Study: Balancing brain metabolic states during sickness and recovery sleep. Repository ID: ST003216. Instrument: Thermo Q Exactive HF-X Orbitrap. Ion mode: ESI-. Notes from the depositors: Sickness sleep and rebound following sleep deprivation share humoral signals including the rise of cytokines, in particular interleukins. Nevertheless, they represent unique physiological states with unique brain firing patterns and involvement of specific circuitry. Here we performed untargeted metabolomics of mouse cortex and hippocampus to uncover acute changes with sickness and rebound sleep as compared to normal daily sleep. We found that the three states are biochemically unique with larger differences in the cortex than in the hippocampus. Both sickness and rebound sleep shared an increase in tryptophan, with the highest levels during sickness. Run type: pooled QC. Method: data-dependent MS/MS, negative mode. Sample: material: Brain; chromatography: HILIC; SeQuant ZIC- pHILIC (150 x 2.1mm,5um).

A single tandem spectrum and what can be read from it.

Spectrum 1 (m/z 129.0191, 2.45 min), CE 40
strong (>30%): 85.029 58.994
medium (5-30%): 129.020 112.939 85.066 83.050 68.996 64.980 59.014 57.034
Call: The ion is C5H5O4-. Estimated probability 1.00.
Peaks: m/z 129.020 C5H5O4- precursor; m/z 85.029 C4H5O2-; m/z 59.014 C2H3O2-; m/z 57.034 C3H5O-
